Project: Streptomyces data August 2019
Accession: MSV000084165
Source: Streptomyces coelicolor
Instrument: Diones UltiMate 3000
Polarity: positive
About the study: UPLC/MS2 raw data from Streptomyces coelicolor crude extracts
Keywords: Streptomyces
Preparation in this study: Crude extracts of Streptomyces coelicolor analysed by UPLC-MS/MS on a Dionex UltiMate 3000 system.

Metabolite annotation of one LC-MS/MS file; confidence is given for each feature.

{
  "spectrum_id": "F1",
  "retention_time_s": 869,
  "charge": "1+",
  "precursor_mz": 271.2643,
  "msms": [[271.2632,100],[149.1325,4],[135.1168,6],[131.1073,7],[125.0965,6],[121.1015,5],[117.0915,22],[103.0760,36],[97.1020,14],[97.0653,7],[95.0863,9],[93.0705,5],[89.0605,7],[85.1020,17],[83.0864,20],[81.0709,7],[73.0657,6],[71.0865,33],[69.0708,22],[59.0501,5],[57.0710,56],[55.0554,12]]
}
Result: Likely formula C17H34O2 ([M+H]+, ion C17H35O2+). Likely class: Fatty Acyls.
Chance of each structure for C17H34O2 [M+H]+: Methyl hexadecanoate, CCCCCCCCCCCCCCCC(=O)OC (38%); other (62%)

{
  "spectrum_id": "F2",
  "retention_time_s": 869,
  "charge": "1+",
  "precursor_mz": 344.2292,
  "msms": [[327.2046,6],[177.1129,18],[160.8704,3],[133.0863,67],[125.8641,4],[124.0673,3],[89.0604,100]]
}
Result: Best structure, with high confidence: heptaethylene glycol, OCCOCCOCCOCCOCCOCCOCCO (C14H30O8, [M+NH4]+). Likely class: Organooxygen compounds.
Chance of each structure for C14H30O8 [M+NH4]+: heptaethylene glycol, OCCOCCOCCOCCOCCOCCOCCO (95%); other (5%)

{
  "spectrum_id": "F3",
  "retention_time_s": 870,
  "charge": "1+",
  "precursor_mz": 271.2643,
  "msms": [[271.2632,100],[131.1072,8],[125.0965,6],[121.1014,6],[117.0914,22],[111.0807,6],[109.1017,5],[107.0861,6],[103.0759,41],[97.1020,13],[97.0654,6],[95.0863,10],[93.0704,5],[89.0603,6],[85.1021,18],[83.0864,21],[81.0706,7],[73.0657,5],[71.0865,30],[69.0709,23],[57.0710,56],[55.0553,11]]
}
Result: Likely formula C17H34O2 ([M+H]+, ion C17H35O2+). Likely class: Fatty Acyls.
Chance of each structure for C17H34O2 [M+H]+: Methyl hexadecanoate, CCCCCCCCCCCCCCCC(=O)OC (38%); other (62%)

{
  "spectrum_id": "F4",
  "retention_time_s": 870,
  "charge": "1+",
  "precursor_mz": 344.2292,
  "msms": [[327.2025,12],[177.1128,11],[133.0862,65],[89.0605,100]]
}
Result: Best structure, with high confidence: heptaethylene glycol, OCCOCCOCCOCCOCCOCCOCCO (C14H30O8, [M+NH4]+). Likely class: Organooxygen compounds.
Chance of each structure for C14H30O8 [M+NH4]+: heptaethylene glycol, OCCOCCOCCOCCOCCOCCOCCO (95%); other (5%)

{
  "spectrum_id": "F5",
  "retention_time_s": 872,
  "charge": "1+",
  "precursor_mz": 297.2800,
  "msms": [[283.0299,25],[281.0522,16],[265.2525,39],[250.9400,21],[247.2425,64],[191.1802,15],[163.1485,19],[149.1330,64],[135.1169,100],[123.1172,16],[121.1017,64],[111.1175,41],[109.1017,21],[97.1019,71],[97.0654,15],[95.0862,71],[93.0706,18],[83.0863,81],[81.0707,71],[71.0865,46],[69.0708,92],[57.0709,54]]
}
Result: Ion formula C19H37O2+; adduct and structure open. Likely class: Fatty Acyls.

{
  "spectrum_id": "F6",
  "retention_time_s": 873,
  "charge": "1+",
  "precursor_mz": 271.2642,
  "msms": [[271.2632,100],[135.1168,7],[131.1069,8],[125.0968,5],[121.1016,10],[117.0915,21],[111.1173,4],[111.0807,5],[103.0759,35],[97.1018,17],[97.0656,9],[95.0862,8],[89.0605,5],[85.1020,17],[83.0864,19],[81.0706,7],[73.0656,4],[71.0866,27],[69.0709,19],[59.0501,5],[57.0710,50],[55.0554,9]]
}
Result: Likely formula C17H34O2 ([M+H]+, ion C17H35O2+). Likely class: Fatty Acyls.
Chance of each structure for C17H34O2 [M+H]+: Methyl hexadecanoate, CCCCCCCCCCCCCCCC(=O)OC (38%); other (62%)

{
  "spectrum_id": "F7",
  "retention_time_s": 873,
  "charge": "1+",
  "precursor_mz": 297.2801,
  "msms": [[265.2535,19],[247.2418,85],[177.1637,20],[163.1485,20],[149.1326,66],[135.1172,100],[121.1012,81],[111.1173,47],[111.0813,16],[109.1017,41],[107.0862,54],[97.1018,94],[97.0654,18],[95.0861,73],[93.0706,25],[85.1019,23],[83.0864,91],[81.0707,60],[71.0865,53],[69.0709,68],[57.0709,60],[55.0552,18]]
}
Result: Ion formula C19H37O2+; adduct and structure open. Likely class: Fatty Acyls.

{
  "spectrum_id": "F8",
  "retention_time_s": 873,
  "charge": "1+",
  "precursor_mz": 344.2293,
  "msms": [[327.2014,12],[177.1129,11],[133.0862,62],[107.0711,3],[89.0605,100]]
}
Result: Best structure, with high confidence: heptaethylene glycol, OCCOCCOCCOCCOCCOCCOCCO (C14H30O8, [M+NH4]+). Likely class: Organooxygen compounds.
Chance of each structure for C14H30O8 [M+NH4]+: heptaethylene glycol, OCCOCCOCCOCCOCCOCCOCCO (96%); other (4%)

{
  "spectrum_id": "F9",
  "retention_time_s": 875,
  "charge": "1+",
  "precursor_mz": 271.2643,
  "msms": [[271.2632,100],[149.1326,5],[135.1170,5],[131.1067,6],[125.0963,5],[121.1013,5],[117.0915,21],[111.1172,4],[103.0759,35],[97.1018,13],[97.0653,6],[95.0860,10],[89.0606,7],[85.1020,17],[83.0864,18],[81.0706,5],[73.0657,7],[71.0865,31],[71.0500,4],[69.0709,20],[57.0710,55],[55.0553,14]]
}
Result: Likely formula C17H34O2 ([M+H]+, ion C17H35O2+). Likely class: Fatty Acyls.
Chance of each structure for C17H34O2 [M+H]+: Methyl hexadecanoate, CCCCCCCCCCCCCCCC(=O)OC (38%); other (62%)

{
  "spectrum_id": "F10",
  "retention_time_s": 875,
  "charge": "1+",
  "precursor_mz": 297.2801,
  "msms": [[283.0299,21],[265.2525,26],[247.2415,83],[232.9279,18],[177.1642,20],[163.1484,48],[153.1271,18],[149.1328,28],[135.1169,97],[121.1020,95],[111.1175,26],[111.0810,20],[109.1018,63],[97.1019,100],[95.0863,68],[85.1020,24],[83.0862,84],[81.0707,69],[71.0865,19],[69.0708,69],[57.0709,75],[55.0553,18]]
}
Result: Ion formula C19H37O2+; adduct and structure open. Likely class: Fatty Acyls.

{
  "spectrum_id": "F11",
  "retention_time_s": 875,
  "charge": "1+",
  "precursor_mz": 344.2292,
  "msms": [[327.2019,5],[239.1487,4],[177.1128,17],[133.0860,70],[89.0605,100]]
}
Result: Best structure, with high confidence: heptaethylene glycol, OCCOCCOCCOCCOCCOCCOCCO (C14H30O8, [M+NH4]+). Likely class: Organooxygen compounds.
Chance of each structure for C14H30O8 [M+NH4]+: heptaethylene glycol, OCCOCCOCCOCCOCCOCCOCCO (95%); other (5%)

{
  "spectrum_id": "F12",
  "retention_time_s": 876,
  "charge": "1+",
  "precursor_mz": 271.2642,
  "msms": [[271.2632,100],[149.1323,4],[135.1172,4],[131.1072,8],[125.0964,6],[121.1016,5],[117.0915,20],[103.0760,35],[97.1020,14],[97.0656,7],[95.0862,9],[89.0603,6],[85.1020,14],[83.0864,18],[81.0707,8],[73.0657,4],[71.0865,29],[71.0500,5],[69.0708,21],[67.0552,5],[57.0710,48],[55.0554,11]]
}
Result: Likely formula C17H34O2 ([M+H]+, ion C17H35O2+). Likely class: Fatty Acyls.
Chance of each structure for C17H34O2 [M+H]+: Methyl hexadecanoate, CCCCCCCCCCCCCCCC(=O)OC (38%); other (62%)
